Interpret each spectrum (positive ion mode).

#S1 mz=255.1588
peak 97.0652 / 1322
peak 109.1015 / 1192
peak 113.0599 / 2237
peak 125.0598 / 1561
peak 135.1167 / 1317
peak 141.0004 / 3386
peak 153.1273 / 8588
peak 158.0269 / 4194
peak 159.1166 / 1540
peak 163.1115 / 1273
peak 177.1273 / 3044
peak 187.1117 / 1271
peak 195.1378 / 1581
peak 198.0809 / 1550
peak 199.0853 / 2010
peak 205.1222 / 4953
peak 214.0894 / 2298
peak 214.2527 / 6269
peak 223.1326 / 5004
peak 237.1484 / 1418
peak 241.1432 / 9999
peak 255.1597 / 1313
Ion formula C14H23O4+; adduct and structure open. tR 7.6 min.
Peak formulas, by exact mass: 255.1597: C14H23O4+ (precursor); 241.1432: C13H21O4+ (loss of CH2); 237.1484: C14H21O3+ (loss of H2O); 223.1326: C13H19O3+ (loss of CH4O); 205.1222: C13H17O2+ (loss of CH6O2); 195.1378: C12H19O2+ (loss of C2H4O2); 187.1117: C13H15O+ (loss of CH8O3); 177.1273: C12H17O+ (loss of C2H6O3); 163.1115: C11H15O+ (loss of C3H8O3); 159.1166: C12H15+ (loss of C2H8O4); 153.1273: C10H17O+; 135.1167: C10H15+; 125.0598: C7H9O2+; 113.0599: C6H9O2+; 109.1015: C8H13+; 97.0652: C6H9O+

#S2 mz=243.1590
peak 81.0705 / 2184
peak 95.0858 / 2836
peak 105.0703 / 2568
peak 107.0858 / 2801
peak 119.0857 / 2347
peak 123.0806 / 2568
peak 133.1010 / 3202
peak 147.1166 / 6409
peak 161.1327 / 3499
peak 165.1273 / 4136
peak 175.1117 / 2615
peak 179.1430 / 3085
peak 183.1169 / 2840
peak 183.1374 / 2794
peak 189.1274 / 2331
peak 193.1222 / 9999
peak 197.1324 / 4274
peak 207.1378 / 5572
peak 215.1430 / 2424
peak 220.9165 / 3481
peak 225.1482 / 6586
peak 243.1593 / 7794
Ion C13H23O4+, likely [M+H]+ of C13H22O4; structure open. tR 7.7 min.
Peak formulas, by exact mass: 243.1593: C13H23O4+ (precursor); 225.1482: C13H21O3+ (loss of H2O); 207.1378: C13H19O2+ (loss of 2 H2O); 193.1222: C12H17O2+ (loss of CH6O2); 189.1274: C13H17O+ (loss of 3 H2O); 183.1374: C11H19O2+ (loss of C2H4O2); 179.1430: C12H19O+ (loss of CH2O2 + H2O); 175.1117: C12H15O+ (loss of CH8O3); 165.1273: C11H17O+ (loss of C2H6O3); 161.1327: C12H17+ (loss of CH6O4); 147.1166: C11H15+ (loss of C2H8O4); 133.1010: C10H13+; 123.0806: C8H11O+; 119.0857: C9H11+; 107.0858: C8H11+; 105.0703: C8H9+; 95.0858: C7H11+; 81.0705: C6H9+

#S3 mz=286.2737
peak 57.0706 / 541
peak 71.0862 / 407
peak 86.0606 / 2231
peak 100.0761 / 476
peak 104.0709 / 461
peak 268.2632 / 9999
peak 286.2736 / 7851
Ion C17H36NO2+, likely [M+H]+ of C17H35NO2; structure open. tR 7.4 min.
Peak formulas, by exact mass: 286.2736: C17H36NO2+ (precursor); 268.2632: C17H34NO+ (loss of H2O); 104.0709: C4H10NO2+; 100.0761: C5H10NO+; 86.0606: C4H8NO+; 71.0862: C5H11+; 57.0706: C4H9+

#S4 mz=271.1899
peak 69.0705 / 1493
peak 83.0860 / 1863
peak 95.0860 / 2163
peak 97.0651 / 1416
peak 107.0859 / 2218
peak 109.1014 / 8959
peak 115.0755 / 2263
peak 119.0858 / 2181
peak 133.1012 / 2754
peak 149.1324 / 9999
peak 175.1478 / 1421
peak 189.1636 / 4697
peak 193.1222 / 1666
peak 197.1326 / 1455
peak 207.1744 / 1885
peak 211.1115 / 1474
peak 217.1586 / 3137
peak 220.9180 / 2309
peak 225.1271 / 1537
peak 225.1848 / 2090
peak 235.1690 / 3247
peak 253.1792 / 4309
Ion C15H27O4+, likely [M+H]+ of C15H26O4; structure open. tR 7.4 min.
Peak formulas, by exact mass: 235.1690: C15H23O2+ (loss of 2 H2O); 225.1848: C14H25O2+ (loss of CH2O2); 217.1586: C15H21O+ (loss of 3 H2O); 207.1744: C14H23O+ (loss of CH2O2 + H2O); 193.1222: C12H17O2+ (loss of C3H10O2); 189.1636: C14H21+ (loss of CH6O4); 175.1478: C13H19+ (loss of C2H8O4); 149.1324: C11H17+; 133.1012: C10H13+; 119.0858: C9H11+; 115.0755: C6H11O2+; 109.1014: C8H13+; 107.0859: C8H11+; 97.0651: C6H9O+; 95.0860: C7H11+; 83.0860: C6H11+; 69.0705: C5H9+

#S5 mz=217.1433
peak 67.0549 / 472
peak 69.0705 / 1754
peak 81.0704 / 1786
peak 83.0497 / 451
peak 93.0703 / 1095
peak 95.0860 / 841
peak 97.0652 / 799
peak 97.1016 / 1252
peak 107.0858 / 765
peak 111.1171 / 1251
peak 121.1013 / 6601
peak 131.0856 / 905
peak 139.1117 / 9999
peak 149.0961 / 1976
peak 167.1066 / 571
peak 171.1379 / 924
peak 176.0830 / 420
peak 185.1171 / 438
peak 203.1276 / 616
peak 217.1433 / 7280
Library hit: 10-Methoxy-10-oxodecanoic acid; C11H20O4; [M+H]+; COC(=O)CCCCCCCCC(=O)O. Compound class: Organic acids and derivatives / Hydroxy acids and derivatives. tR 7.8 min.
Peak formulas, by exact mass: 217.1433: C11H21O4+ (precursor); 203.1276: C10H19O4+ (loss of CH2); 185.1171: C10H17O3+ (loss of CH4O); 171.1379: C10H19O2+ (loss of CH2O2); 167.1066: C10H15O2+ (loss of CH6O2); 149.0961: C10H13O+ (loss of CH8O3); 139.1117: C9H15O+ (loss of C2H6O3); 131.0856: C10H11+ (loss of CH10O4); 121.1013: C9H13+ (loss of C2H8O4); 111.1171: C8H15+; 107.0858: C8H11+; 97.1016: C7H13+; 97.0652: C6H9O+; 95.0860: C7H11+; 93.0703: C7H9+; 83.0497: C5H7O+; 81.0704: C6H9+; 69.0705: C5H9+; 67.0549: C5H7+

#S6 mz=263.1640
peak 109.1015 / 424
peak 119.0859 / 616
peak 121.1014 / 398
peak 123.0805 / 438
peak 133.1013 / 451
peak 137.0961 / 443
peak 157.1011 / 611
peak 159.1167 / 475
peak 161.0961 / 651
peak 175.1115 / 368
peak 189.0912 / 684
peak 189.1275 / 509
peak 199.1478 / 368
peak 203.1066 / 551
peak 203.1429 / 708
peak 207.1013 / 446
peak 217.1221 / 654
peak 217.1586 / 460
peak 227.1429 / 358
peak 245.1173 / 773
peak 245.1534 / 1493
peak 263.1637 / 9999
Ion formula C16H23O3+; adduct and structure open. tR 7.9 min.
Peak formulas, by exact mass: 263.1637: C16H23O3+ (precursor); 245.1534: C16H21O2+ (loss of H2O); 227.1429: C16H19O+ (loss of 2 H2O); 217.1586: C15H21O+ (loss of CH2O2); 217.1221: C14H17O2+ (loss of C2H6O); 207.1013: C12H15O3+ (loss of C4H8); 203.1429: C14H19O+ (loss of C2H4O2); 203.1066: C13H15O2+ (loss of C3H8O); 199.1478: C15H19+ (loss of CH2O2 + H2O); 189.1275: C13H17O+ (loss of C3H6O2); 189.0912: C12H13O2+ (loss of C4H10O); 175.1115: C12H15O+ (loss of C4H8O2); 161.0961: C11H13O+; 159.1167: C12H15+; 157.1011: C12H13+; 137.0961: C9H13O+; 133.1013: C10H13+; 123.0805: C8H11O+; 121.1014: C9H13+; 119.0859: C9H11+; 109.1015: C8H13+

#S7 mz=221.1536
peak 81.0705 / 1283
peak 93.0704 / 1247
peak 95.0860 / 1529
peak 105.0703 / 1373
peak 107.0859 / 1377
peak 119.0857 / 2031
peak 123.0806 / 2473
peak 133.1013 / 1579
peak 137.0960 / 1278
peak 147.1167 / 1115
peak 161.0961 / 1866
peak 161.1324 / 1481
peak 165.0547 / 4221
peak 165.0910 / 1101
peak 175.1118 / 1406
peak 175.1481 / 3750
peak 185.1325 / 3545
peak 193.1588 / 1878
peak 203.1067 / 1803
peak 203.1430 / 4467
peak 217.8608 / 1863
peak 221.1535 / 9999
Ion formula C14H21O2+; adduct and structure open. tR 7.8 min.
Peak formulas, by exact mass: 221.1535: C14H21O2+ (precursor); 203.1430: C14H19O+ (loss of H2O); 193.1588: C13H21O+ (loss of CO); 185.1325: C14H17+ (loss of 2 H2O); 175.1481: C13H19+ (loss of CH2O2); 175.1118: C12H15O+ (loss of C2H6O); 165.0910: C10H13O2+ (loss of C4H8); 161.1324: C12H17+ (loss of C2H4O2); 161.0961: C11H13O+ (loss of C3H8O); 147.1167: C11H15+ (loss of C3H6O2); 137.0960: C9H13O+ (loss of C5H8O); 133.1013: C10H13+ (loss of C4H8O2); 123.0806: C8H11O+ (loss of C6H10O); 119.0857: C9H11+; 107.0859: C8H11+; 105.0703: C8H9+; 95.0860: C7H11+; 93.0704: C7H9+; 81.0705: C6H9+

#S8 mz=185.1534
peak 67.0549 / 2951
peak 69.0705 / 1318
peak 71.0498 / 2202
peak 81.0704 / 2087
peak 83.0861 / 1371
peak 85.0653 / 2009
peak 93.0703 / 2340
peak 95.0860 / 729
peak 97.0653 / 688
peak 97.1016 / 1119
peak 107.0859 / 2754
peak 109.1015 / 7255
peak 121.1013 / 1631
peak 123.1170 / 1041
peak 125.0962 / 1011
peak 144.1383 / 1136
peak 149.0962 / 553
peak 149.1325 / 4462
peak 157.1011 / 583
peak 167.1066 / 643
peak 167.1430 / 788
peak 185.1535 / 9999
Ion C11H21O2+, likely [M+H]+ of C11H20O2; structure open. tR 7.2 min.
Peak formulas, by exact mass: 185.1535: C11H21O2+ (precursor); 167.1430: C11H19O+ (loss of H2O); 149.1325: C11H17+ (loss of 2 H2O); 125.0962: C8H13O+ (loss of C3H8O); 123.1170: C9H15+ (loss of C2H6O2); 121.1013: C9H13+ (loss of C2H8O2); 109.1015: C8H13+ (loss of C3H8O2); 107.0859: C8H11+ (loss of C3H10O2); 97.1016: C7H13+ (loss of C4H8O2); 97.0653: C6H9O+ (loss of C5H12O); 95.0860: C7H11+ (loss of C4H10O2); 93.0703: C7H9+ (loss of C4H12O2); 85.0653: C5H9O+; 83.0861: C6H11+; 81.0704: C6H9+; 71.0498: C4H7O+; 69.0705: C5H9+; 67.0549: C5H7+

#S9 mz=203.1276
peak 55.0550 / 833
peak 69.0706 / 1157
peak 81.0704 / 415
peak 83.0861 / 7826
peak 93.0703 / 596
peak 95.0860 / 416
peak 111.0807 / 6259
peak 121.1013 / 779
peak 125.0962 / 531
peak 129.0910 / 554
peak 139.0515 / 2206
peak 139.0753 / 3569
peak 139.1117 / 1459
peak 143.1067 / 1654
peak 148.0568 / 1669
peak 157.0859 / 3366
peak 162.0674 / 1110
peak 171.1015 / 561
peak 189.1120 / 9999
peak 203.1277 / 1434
Ion C10H19O4+, likely [M+H]+ of C10H18O4; structure open. Likely class: Fatty Acyls. tR 7.8 min.
Peak formulas, by exact mass: 203.1277: C10H19O4+ (precursor); 189.1120: C9H17O4+ (loss of CH2); 171.1015: C9H15O3+ (loss of CH4O); 157.0859: C8H13O3+ (loss of C2H6O); 143.1067: C8H15O2+ (loss of C2H4O2); 139.1117: C9H15O+ (loss of CH2O2 + H2O); 139.0753: C8H11O2+ (loss of C2H8O2); 129.0910: C7H13O2+ (loss of C3H6O2); 125.0962: C8H13O+ (loss of C2H6O3); 121.1013: C9H13+ (loss of CH6O4); 111.0807: C7H11O+ (loss of C3H8O3); 95.0860: C7H11+; 93.0703: C7H9+; 83.0861: C6H11+; 81.0704: C6H9+; 69.0706: C5H9+; 55.0550: C4H7+
Candidates for C10H18O4 [M+H]+, with the chance of each: 8-ethoxy-8-oxooctanoic acid, CCOC(=O)CCCCCCC(=O)O, p=18%; Dimethyl suberate, COC(=O)CCCCCCC(=O)OC, p=13%; Sebacic acid, O=C(O)CCCCCCCCC(=O)O, p=9%; COC(=O)CCCCCCCC(=O)O, p=8%; not listed, p=52%

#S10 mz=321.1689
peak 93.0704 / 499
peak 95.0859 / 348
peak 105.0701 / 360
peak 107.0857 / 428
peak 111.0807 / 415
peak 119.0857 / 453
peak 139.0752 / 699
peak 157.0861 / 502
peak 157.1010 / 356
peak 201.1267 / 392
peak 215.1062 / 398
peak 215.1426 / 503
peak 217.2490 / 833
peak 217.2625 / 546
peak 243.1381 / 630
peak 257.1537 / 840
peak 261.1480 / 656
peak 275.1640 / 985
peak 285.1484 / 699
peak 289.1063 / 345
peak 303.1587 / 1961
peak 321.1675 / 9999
Unassigned. tR 7.4 min.

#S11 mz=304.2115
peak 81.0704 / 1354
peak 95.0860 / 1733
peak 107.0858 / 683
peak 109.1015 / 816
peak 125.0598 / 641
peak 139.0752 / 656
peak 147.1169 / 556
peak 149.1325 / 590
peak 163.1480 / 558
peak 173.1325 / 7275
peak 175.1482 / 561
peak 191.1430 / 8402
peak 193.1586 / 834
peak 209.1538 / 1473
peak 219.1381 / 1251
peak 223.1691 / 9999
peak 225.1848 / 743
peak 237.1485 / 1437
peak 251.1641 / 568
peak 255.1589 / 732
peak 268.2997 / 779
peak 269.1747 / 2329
Ion formula C15H30NO5+; adduct and structure open. tR 7.9 min.
Peak formulas, by exact mass: 269.1747: C15H25O4+ (loss of H2O + NH3); 255.1589: C14H23O4+ (loss of CH7NO); 251.1641: C15H23O3+ (loss of 2 H2O + NH3); 237.1485: C14H21O3+ (loss of CH9NO2); 225.1848: C14H25O2+ (loss of CH5NO3); 223.1691: C14H23O2+ (loss of CH7NO3); 219.1381: C14H19O2+ (loss of CH11NO3); 209.1538: C13H21O2+ (loss of C2H9NO3); 193.1586: C13H21O+; 191.1430: C13H19O+; 175.1482: C13H19+; 173.1325: C13H17+; 163.1480: C12H19+; 149.1325: C11H17+; 147.1169: C11H15+; 139.0752: C8H11O2+; 125.0598: C7H9O2+; 109.1015: C8H13+; 107.0858: C8H11+; 95.0860: C7H11+; 81.0704: C6H9+

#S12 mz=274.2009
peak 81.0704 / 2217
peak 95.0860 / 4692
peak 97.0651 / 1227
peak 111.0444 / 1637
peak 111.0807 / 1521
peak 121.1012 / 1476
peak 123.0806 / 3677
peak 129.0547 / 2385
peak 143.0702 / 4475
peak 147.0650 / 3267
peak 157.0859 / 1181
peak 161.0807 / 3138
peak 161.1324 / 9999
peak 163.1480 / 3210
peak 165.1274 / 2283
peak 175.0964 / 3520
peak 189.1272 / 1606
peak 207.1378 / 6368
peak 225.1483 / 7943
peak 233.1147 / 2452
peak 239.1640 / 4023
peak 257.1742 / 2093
Ion formula C14H28NO4+; adduct and structure open. tR 7.3 min.
Peak formulas, by exact mass: 239.1640: C14H23O3+ (loss of H2O + NH3); 225.1483: C13H21O3+ (loss of CH7NO); 207.1378: C13H19O2+ (loss of CH9NO2); 189.1272: C13H17O+ (loss of CH11NO3); 175.0964: C8H15O4+ (loss of C6H13N); 165.1274: C11H17O+; 163.1480: C12H19+; 161.1324: C12H17+; 161.0807: C7H13O4+; 157.0859: C8H13O3+; 147.0650: C6H11O4+; 143.0702: C7H11O3+; 129.0547: C6H9O3+; 123.0806: C8H11O+; 121.1012: C9H13+; 111.0807: C7H11O+; 111.0444: C6H7O2+; 97.0651: C6H9O+; 95.0860: C7H11+; 81.0704: C6H9+

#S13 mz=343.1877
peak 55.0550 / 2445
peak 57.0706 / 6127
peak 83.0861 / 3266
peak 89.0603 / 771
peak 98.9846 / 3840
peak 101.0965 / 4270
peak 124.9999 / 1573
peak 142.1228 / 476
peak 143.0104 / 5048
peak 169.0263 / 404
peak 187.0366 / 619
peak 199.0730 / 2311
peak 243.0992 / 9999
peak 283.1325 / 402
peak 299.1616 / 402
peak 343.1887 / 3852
Ion C14H32O7P+, likely [M+H]+ of C14H31O7P; structure open. Likely class: Organic phosphoric acids and derivatives. tR 7.8 min.
Peak formulas, by exact mass: 343.1887: C14H32O7P+ (precursor); 299.1616: C12H28O6P+ (loss of C2H4O); 243.0992: C8H20O6P+; 199.0730: C6H16O5P+; 187.0366: C4H12O6P+; 169.0263: C4H10O5P+; 143.0104: C2H8O5P+; 124.9999: C2H6O4P+; 101.0965: C6H13O+; 98.9846: H4O4P+; 89.0603: C4H9O2+; 83.0861: C6H11+; 57.0706: C4H9+; 55.0550: C4H7+
Candidates for C14H31O7P [M+H]+, with the chance of each: bis(2-butoxyethyl) 2-hydroxyethyl phosphate, CCCCOCCOP(=O)(OCCO)OCCOCCCC, p=30%; CCCCOCCOCCOP(=O)(O)OCCOCCCC (in silico), p=11%; not listed, p=59%

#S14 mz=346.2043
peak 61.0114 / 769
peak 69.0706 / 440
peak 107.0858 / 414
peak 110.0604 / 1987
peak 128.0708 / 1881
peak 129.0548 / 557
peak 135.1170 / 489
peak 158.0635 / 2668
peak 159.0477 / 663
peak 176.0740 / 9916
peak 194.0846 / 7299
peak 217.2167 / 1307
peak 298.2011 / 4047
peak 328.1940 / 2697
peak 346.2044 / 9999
Ion formula probably C17H32NO4S+. tR 7.7 min.
Peak formulas, by exact mass: 346.2044: C17H32NO4S+ (precursor); 328.1940: C17H30NO3S+ (loss of H2O); 298.2011: C16H28NO4+ (loss of CH4S); 217.2167: C13H29O2+; 194.0846: C7H16NO3S+; 176.0740: C7H14NO2S+; 159.0477: C7H11O2S+; 158.0635: C7H12NOS+; 135.1170: C10H15+; 129.0548: C6H9O3+; 128.0708: C6H10NO2+; 110.0604: C6H8NO+; 107.0858: C8H11+; 69.0706: C5H9+; 61.0114: C2H5S+

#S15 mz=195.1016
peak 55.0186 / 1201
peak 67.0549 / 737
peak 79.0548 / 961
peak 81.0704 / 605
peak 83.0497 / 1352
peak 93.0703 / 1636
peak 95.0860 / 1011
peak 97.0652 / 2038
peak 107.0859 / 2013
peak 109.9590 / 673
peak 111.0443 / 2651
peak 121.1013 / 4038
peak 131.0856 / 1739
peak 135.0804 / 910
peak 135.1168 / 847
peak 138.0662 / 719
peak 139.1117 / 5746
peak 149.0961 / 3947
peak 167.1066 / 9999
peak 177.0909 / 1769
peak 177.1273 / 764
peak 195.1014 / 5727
Ion formula C11H15O3+; adduct and structure open. tR 7.7 min.
Peak formulas, by exact mass: 195.1014: C11H15O3+ (precursor); 177.0909: C11H13O2+ (loss of H2O); 167.1066: C10H15O2+ (loss of CO); 149.0961: C10H13O+ (loss of CH2O2); 139.1117: C9H15O+ (loss of C2O2); 135.0804: C9H11O+ (loss of C2H4O2); 131.0856: C10H11+ (loss of CH2O2 + H2O); 121.1013: C9H13+ (loss of C2H2O3); 111.0443: C6H7O2+ (loss of C5H8O); 107.0859: C8H11+ (loss of C3H4O3); 97.0652: C6H9O+ (loss of C5H6O2); 95.0860: C7H11+; 93.0703: C7H9+; 83.0497: C5H7O+; 81.0704: C6H9+; 79.0548: C6H7+; 67.0549: C5H7+; 55.0186: C3H3O+

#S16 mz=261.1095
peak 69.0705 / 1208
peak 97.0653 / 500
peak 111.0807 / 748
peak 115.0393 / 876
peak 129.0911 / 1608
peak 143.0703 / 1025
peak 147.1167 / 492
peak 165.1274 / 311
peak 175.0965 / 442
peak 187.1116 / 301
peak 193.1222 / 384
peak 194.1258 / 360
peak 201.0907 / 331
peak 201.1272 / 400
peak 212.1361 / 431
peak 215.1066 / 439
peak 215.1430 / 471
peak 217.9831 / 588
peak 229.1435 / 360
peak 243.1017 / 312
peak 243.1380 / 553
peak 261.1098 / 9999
Ion formula C13H18NaO4+; adduct and structure open. This ion alone may not settle the call. tR 7.2 min.
Peak formulas, by exact mass: 261.1098: C13H18NaO4+ (precursor); 201.0907: C13H13O2+ (loss of H5NaO2); 193.1222: C12H17O2+ (loss of CHNaO2); 187.1116: C13H15O+ (loss of H3NaO3); 175.0965: C8H15O4+ (loss of C5H3Na); 165.1274: C11H17O+ (loss of C2HNaO3); 147.1167: C11H15+; 143.0703: C7H11O3+; 129.0911: C7H13O2+; 115.0393: C5H7O3+; 111.0807: C7H11O+; 97.0653: C6H9O+; 69.0705: C5H9+

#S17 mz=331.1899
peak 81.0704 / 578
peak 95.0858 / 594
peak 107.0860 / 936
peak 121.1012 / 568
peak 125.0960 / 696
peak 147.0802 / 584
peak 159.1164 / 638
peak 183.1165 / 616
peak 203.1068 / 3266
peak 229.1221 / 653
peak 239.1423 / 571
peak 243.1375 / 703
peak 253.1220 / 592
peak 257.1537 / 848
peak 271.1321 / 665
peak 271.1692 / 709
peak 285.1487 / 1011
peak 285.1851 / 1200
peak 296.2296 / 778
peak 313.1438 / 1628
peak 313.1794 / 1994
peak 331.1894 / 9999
Ion formula C20H27O4+; adduct and structure open. tR 7.8 min.
Peak formulas, by exact mass: 331.1894: C20H27O4+ (precursor); 313.1794: C20H25O3+ (loss of H2O); 285.1851: C19H25O2+ (loss of CH2O2); 285.1487: C18H21O3+ (loss of C2H6O); 271.1692: C18H23O2+ (loss of C2H4O2); 257.1537: C17H21O2+ (loss of C3H6O2); 253.1220: C17H17O2+ (loss of C3H10O2); 243.1375: C16H19O2+ (loss of C4H8O2); 229.1221: C15H17O2+; 203.1068: C13H15O2+; 183.1165: C14H15+; 159.1164: C12H15+; 147.0802: C10H11O+; 125.0960: C8H13O+; 121.1012: C9H13+; 107.0860: C8H11+; 95.0858: C7H11+; 81.0704: C6H9+

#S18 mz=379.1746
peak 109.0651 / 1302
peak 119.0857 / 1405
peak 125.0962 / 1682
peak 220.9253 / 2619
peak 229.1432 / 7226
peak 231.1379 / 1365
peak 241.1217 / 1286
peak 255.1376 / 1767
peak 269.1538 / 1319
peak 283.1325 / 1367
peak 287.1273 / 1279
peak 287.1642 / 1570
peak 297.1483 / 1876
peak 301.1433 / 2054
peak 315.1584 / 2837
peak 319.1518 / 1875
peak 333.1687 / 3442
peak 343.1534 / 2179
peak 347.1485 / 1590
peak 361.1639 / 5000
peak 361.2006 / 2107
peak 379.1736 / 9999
Ion C20H27O7+, likely [M+H]+ of C20H26O7; structure open. tR 7.2 min.
Peak formulas, by exact mass: 379.1736: C20H27O7+ (precursor); 347.1485: C19H23O6+ (loss of CH4O); 301.1433: C18H21O4+ (loss of C2H6O3); 297.1483: C19H21O3+ (loss of CH6O4); 287.1642: C18H23O3+ (loss of C2H4O4); 287.1273: C17H19O4+ (loss of C3H8O3); 283.1325: C18H19O3+ (loss of C2H8O4); 269.1538: C18H21O2+; 255.1376: C17H19O2+; 231.1379: C15H19O2+; 229.1432: C12H21O4+; 125.0962: C8H13O+; 119.0857: C9H11+; 109.0651: C7H9O+

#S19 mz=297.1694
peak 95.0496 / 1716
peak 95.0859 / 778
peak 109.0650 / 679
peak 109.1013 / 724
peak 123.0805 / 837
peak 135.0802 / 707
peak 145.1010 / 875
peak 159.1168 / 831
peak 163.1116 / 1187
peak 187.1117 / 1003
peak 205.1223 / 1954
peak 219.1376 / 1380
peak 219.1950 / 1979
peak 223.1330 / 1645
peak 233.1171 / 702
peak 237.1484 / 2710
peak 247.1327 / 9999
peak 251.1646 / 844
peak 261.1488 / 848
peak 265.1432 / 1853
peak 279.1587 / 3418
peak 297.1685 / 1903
Ion formula C16H25O5+; adduct and structure open. tR 7.4 min.
Peak formulas, by exact mass: 297.1685: C16H25O5+ (precursor); 279.1587: C16H23O4+ (loss of H2O); 265.1432: C15H21O4+ (loss of CH4O); 261.1488: C16H21O3+ (loss of 2 H2O); 251.1646: C15H23O3+ (loss of CH2O2); 247.1327: C15H19O3+ (loss of CH6O2); 237.1484: C14H21O3+ (loss of C2H4O2); 233.1171: C14H17O3+ (loss of C2H8O2); 223.1330: C13H19O3+ (loss of C3H6O2); 219.1376: C14H19O2+ (loss of C2H6O3); 205.1223: C13H17O2+ (loss of C3H8O3); 187.1117: C13H15O+; 163.1116: C11H15O+; 159.1168: C12H15+; 145.1010: C11H13+; 135.0802: C9H11O+; 123.0805: C8H11O+; 109.1013: C8H13+; 109.0650: C7H9O+; 95.0859: C7H11+; 95.0496: C6H7O+

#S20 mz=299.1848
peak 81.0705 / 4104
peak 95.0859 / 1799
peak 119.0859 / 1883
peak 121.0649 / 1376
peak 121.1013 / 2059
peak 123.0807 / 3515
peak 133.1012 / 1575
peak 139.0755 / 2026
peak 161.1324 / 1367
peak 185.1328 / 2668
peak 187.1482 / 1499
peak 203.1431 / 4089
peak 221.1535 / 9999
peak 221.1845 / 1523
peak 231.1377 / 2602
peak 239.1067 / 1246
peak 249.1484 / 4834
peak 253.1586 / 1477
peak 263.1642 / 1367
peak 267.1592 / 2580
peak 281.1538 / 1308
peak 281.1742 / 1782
Ion formula C16H27O5+; adduct and structure open. tR 7.7 min.
Peak formulas, by exact mass: 281.1742: C16H25O4+ (loss of H2O); 267.1592: C15H23O4+ (loss of CH4O); 263.1642: C16H23O3+ (loss of 2 H2O); 249.1484: C15H21O3+ (loss of CH6O2); 231.1377: C15H19O2+ (loss of CH8O3); 221.1535: C14H21O2+ (loss of C2H6O3); 203.1431: C14H19O+ (loss of C2H8O4); 187.1482: C14H19+; 185.1328: C14H17+; 161.1324: C12H17+; 139.0755: C8H11O2+; 133.1012: C10H13+; 123.0807: C8H11O+; 121.1013: C9H13+; 121.0649: C8H9O+; 119.0859: C9H11+; 95.0859: C7H11+; 81.0705: C6H9+

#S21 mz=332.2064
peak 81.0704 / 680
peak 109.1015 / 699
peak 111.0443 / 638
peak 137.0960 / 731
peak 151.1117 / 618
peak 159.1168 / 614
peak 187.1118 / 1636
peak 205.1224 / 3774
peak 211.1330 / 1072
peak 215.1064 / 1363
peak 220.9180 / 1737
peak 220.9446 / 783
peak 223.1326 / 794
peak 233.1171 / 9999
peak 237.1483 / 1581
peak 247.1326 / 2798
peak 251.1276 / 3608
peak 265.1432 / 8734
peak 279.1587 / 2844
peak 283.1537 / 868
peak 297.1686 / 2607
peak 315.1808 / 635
Ion C16H30NO6+, likely [M+NH4]+ of C16H26O6; structure open. tR 7.4 min.
Peak formulas, by exact mass: 315.1808: C16H27O6+ (loss of NH3); 283.1537: C15H23O5+ (loss of CH7NO); 279.1587: C16H23O4+ (loss of 2 H2O + NH3); 265.1432: C15H21O4+ (loss of CH9NO2); 251.1276: C14H19O4+ (loss of C2H11NO2); 247.1326: C15H19O3+ (loss of CH11NO3); 237.1483: C14H21O3+ (loss of C2H9NO3); 233.1171: C14H17O3+ (loss of C2H13NO3); 223.1326: C13H19O3+; 215.1064: C14H15O2+; 211.1330: C12H19O3+; 205.1224: C13H17O2+; 187.1118: C13H15O+; 159.1168: C12H15+; 151.1117: C10H15O+; 137.0960: C9H13O+; 111.0443: C6H7O2+; 109.1015: C8H13+; 81.0704: C6H9+

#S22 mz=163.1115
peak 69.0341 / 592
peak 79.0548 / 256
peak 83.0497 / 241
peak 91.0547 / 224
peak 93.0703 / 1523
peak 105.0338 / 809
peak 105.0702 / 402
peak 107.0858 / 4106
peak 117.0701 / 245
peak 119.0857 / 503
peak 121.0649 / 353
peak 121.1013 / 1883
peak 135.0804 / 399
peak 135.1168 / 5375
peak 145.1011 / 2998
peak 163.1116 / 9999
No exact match. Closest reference: 3-(2-methylpropyl)-3a,4,5,6-tetrahydro-2-benzofuran-1(3h)-one, CC(C)CC1OC(=O)C2=CCCCC21 ([M+H-H2O]+ 177.1274), shifted by -14.0157 (-CH2). Ion formula C11H15O+. The link is tentative. tR 7.5 min.
Peak formulas, by exact mass: 163.1116: C11H15O+ (precursor); 145.1011: C11H13+ (loss of H2O); 135.1168: C10H15+ (loss of CO); 135.0804: C9H11O+ (loss of C2H4); 121.1013: C9H13+ (loss of C2H2O); 121.0649: C8H9O+ (loss of C3H6); 119.0857: C9H11+ (loss of C2H4O); 117.0701: C9H9+ (loss of C2H6O); 107.0858: C8H11+ (loss of C3H4O); 105.0702: C8H9+ (loss of C3H6O); 93.0703: C7H9+ (loss of C4H6O); 91.0547: C7H7+ (loss of C4H8O); 83.0497: C5H7O+ (loss of C6H8); 79.0548: C6H7+ (loss of C5H8O); 69.0341: C4H5O+ (loss of C7H10)

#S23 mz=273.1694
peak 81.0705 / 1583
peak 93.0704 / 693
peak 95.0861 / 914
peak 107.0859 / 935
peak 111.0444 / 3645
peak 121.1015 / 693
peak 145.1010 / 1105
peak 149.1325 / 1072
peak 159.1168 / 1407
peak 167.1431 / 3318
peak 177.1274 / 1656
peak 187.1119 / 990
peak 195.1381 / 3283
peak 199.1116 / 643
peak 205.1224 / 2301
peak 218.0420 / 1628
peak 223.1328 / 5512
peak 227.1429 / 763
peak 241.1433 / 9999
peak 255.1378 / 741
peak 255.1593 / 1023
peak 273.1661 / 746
Ion C14H25O5+, likely [M+H]+ of C14H24O5; structure open. tR 7.7 min.
Peak formulas, by exact mass: 255.1593: C14H23O4+ (loss of H2O); 241.1433: C13H21O4+ (loss of CH4O); 223.1328: C13H19O3+ (loss of CH6O2); 205.1224: C13H17O2+ (loss of CH8O3); 195.1381: C12H19O2+ (loss of C2H6O3); 187.1119: C13H15O+ (loss of CH10O4); 177.1274: C12H17O+ (loss of C2H8O4); 167.1431: C11H19O+; 159.1168: C12H15+; 149.1325: C11H17+; 145.1010: C11H13+; 121.1015: C9H13+; 111.0444: C6H7O2+; 107.0859: C8H11+; 95.0861: C7H11+; 93.0704: C7H9+; 81.0705: C6H9+

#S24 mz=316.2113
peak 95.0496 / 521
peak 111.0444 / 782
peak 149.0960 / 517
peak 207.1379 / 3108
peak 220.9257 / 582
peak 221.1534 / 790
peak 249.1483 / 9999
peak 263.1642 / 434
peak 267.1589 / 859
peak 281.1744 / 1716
Ion formula C16H30NO5+; adduct and structure open. tR 7.2 min.
Peak formulas, by exact mass: 281.1744: C16H25O4+ (loss of H2O + NH3); 267.1589: C15H23O4+ (loss of CH7NO); 263.1642: C16H23O3+ (loss of 2 H2O + NH3); 249.1483: C15H21O3+ (loss of CH9NO2); 221.1534: C14H21O2+ (loss of C2H9NO3); 207.1379: C13H19O2+; 149.0960: C10H13O+; 111.0444: C6H7O2+; 95.0496: C6H7O+

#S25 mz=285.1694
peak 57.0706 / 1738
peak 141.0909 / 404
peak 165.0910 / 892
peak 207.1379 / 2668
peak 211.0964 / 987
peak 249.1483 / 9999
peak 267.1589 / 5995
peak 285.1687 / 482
Ion C15H25O5+, likely [M+H]+ of C15H24O5; structure open. tR 7.9 min.
Peak formulas, by exact mass: 285.1687: C15H25O5+ (precursor); 267.1589: C15H23O4+ (loss of H2O); 249.1483: C15H21O3+ (loss of 2 H2O); 211.0964: C11H15O4+ (loss of C4H10O); 207.1379: C13H19O2+ (loss of C2H6O3); 165.0910: C10H13O2+; 141.0909: C8H13O2+; 57.0706: C4H9+
Candidates for C15H24O5 [M+H]+, with the chance of each: Dihydroartemisinin, CC1CCC2C(C)C(O)OC3OC4(C)CCC1C32OO4, p=15%; CC(C)(C)C1(O)CC2OCCC23COC2OCC(O)C231, p=3%; not listed, p=82%

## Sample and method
Species named by the depositors: Synechococcus and Environmental
MS platform: Q-Exactive HF
Preparation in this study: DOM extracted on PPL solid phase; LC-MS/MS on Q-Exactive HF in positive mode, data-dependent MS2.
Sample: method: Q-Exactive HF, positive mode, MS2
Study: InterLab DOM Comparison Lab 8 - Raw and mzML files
Keywords: InterLab DOM Samples
MassIVE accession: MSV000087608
